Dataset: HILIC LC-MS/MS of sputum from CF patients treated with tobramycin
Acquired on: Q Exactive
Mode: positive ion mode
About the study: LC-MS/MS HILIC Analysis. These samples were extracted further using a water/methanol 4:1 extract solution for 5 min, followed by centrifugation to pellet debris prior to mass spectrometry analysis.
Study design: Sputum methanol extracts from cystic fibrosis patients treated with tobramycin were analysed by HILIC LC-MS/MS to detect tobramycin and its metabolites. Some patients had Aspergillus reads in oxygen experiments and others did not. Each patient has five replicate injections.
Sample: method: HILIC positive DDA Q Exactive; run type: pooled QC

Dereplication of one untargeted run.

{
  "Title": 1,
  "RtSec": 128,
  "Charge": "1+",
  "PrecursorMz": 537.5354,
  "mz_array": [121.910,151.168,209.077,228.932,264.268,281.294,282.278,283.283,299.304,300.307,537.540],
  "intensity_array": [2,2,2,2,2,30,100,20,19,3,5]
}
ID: Ion C34H69N2O2+, likely [M+H]+ of C34H68N2O2; structure open. Likely class: Fatty Acyls.
Structure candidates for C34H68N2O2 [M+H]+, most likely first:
  N-[2-(hexadecanoylamino)ethyl]hexadecanamide, CCCCCCCCCCCCCCCC(=O)NCCNC(=O)CCCCCCCCCCCCCCC (61%)
  something else (39%)
Assigned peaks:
  m/z 281.294 C18H37N2+
  m/z 282.278 C18H36NO+
  m/z 537.540 precursor

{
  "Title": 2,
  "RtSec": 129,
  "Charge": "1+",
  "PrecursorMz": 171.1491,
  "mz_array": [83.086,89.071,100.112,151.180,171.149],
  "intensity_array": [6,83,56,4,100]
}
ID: Ion C9H19N2O+, likely [M+H]+ of C9H18N2O; structure open.
Structure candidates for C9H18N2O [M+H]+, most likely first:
  1-Cyclohexyl-3-ethylurea, CCNC(=O)NC1CCCCC1 (17%)
  2-amino-N-cyclohexylpropanamide, CC(N)C(=O)NC1CCCCC1 (7%)
  something else (76%)
Assigned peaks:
  m/z 83.086 C6H11+ (loss of C3H8N2O)
  m/z 89.071 C3H9N2O+ (loss of C6H10)
  m/z 100.112 C6H14N+ (loss of C3H5NO)
  m/z 171.149 precursor

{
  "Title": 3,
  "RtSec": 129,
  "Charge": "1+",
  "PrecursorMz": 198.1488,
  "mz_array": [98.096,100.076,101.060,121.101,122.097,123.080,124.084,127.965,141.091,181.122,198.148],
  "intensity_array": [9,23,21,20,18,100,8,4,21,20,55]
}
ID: Ion formula C11H20NO2+; adduct and structure open.
Assigned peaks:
  m/z 98.096 C6H12N+
  m/z 100.076 C5H10NO+ (loss of C6H10O)
  m/z 101.060 C5H9O2+ (loss of C6H11N)
  m/z 121.101 C9H13+ (loss of C2H7NO2)
  m/z 122.097 C8H12N+ (loss of C3H8O2)
  m/z 123.080 C8H11O+ (loss of C3H9NO)
  m/z 141.091 C8H13O2+ (loss of C3H7N)
  m/z 181.122 C11H17O2+ (loss of NH3)
  m/z 198.148 precursor

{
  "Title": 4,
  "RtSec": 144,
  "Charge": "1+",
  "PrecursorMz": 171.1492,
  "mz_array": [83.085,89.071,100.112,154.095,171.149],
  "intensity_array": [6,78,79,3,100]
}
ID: Ion C9H19N2O+, likely [M+H]+ of C9H18N2O; structure open.
Structure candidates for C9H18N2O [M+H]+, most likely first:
  1-Cyclohexyl-3-ethylurea, CCNC(=O)NC1CCCCC1 (17%)
  2-amino-N-cyclohexylpropanamide, CC(N)C(=O)NC1CCCCC1 (7%)
  something else (76%)
Assigned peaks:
  m/z 83.085 C6H11+ (loss of C3H8N2O)
  m/z 89.071 C3H9N2O+ (loss of C6H10)
  m/z 100.112 C6H14N+ (loss of C3H5NO)
  m/z 171.149 precursor

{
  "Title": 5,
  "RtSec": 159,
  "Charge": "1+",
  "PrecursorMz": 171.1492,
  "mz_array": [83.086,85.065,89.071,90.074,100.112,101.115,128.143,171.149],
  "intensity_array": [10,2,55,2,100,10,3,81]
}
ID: Ion C9H19N2O+, likely [M+H]+ of C9H18N2O; structure open.
Structure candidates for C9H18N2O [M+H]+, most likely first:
  1-Cyclohexyl-3-ethylurea, CCNC(=O)NC1CCCCC1 (17%)
  2-amino-N-cyclohexylpropanamide, CC(N)C(=O)NC1CCCCC1 (7%)
  something else (76%)
Assigned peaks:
  m/z 83.086 C6H11+ (loss of C3H8N2O)
  m/z 89.071 C3H9N2O+ (loss of C6H10)
  m/z 100.112 C6H14N+ (loss of C3H5NO)
  m/z 171.149 precursor

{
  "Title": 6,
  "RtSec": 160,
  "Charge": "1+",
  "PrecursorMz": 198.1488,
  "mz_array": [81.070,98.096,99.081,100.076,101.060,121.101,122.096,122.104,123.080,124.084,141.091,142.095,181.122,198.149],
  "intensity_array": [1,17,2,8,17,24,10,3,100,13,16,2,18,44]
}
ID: Ion formula C11H20NO2+; adduct and structure open.
Assigned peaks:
  m/z 98.096 C6H12N+
  m/z 100.076 C5H10NO+ (loss of C6H10O)
  m/z 101.060 C5H9O2+ (loss of C6H11N)
  m/z 121.101 C9H13+ (loss of C2H7NO2)
  m/z 122.096 C8H12N+ (loss of C3H8O2)
  m/z 123.080 C8H11O+ (loss of C3H9NO)
  m/z 141.091 C8H13O2+ (loss of C3H7N)
  m/z 181.122 C11H17O2+ (loss of NH3)
  m/z 198.149 precursor

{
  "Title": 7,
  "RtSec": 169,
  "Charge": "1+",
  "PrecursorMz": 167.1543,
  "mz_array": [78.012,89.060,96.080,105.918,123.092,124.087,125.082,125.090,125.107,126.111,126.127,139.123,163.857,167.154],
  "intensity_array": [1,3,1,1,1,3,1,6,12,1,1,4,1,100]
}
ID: Ion formula C10H19N2+; adduct and structure open.
Assigned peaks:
  m/z 96.080 C6H10N+ (loss of C4H9N)
  m/z 123.092 C7H11N2+ (loss of C3H8)
  m/z 125.107 C7H13N2+ (loss of C3H6)
  m/z 126.127 C8H16N+ (loss of C2H3N)
  m/z 139.123 C8H15N2+ (loss of C2H4)
  m/z 167.154 precursor

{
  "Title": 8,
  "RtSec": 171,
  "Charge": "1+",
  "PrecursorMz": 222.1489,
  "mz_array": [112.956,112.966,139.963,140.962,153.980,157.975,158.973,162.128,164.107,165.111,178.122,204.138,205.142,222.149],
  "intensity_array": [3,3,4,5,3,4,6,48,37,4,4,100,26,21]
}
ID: Ion formula C13H20NO2+; adduct and structure open.
Assigned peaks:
  m/z 162.128 C11H16N+ (loss of C2H4O2)
  m/z 164.107 C10H14NO+ (loss of C3H6O)
  m/z 178.122 C11H16NO+ (loss of C2H4O)
  m/z 204.138 C13H18NO+ (loss of H2O)
  m/z 222.149 precursor

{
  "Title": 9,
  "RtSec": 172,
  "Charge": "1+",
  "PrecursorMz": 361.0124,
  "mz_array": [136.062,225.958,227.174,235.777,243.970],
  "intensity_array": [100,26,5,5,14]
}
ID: Unassigned.

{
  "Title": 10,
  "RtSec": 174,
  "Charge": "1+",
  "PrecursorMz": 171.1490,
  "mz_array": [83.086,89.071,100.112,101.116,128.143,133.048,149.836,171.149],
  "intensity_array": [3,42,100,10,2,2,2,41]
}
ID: Ion C9H19N2O+, likely [M+H]+ of C9H18N2O; structure open.
Structure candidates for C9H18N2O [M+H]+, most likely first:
  1-Cyclohexyl-3-ethylurea, CCNC(=O)NC1CCCCC1 (16%)
  2-amino-N-cyclohexylpropanamide, CC(N)C(=O)NC1CCCCC1 (7%)
  something else (77%)
Assigned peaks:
  m/z 89.071 C3H9N2O+ (loss of C6H10)
  m/z 100.112 C6H14N+ (loss of C3H5NO)
  m/z 171.149 precursor

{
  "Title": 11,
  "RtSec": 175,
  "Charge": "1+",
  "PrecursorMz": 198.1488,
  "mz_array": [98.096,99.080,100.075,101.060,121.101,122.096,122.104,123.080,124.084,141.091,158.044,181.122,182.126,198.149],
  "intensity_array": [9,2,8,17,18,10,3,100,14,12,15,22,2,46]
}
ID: Ion formula C11H20NO2+; adduct and structure open.
Assigned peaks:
  m/z 98.096 C6H12N+
  m/z 100.075 C5H10NO+ (loss of C6H10O)
  m/z 101.060 C5H9O2+ (loss of C6H11N)
  m/z 121.101 C9H13+ (loss of C2H7NO2)
  m/z 122.096 C8H12N+ (loss of C3H8O2)
  m/z 123.080 C8H11O+ (loss of C3H9NO)
  m/z 141.091 C8H13O2+ (loss of C3H7N)
  m/z 181.122 C11H17O2+ (loss of NH3)
  m/z 198.149 precursor

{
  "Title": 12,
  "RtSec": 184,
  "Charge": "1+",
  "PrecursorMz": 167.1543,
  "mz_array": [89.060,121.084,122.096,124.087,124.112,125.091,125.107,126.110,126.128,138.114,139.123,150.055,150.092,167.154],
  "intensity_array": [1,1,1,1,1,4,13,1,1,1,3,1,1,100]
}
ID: Ion formula C10H19N2+; adduct and structure open.
Assigned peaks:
  m/z 122.096 C8H12N+ (loss of C2H7N)
  m/z 124.112 C8H14N+ (loss of C2H5N)
  m/z 125.107 C7H13N2+ (loss of C3H6)
  m/z 126.128 C8H16N+ (loss of C2H3N)
  m/z 139.123 C8H15N2+ (loss of C2H4)
  m/z 167.154 precursor
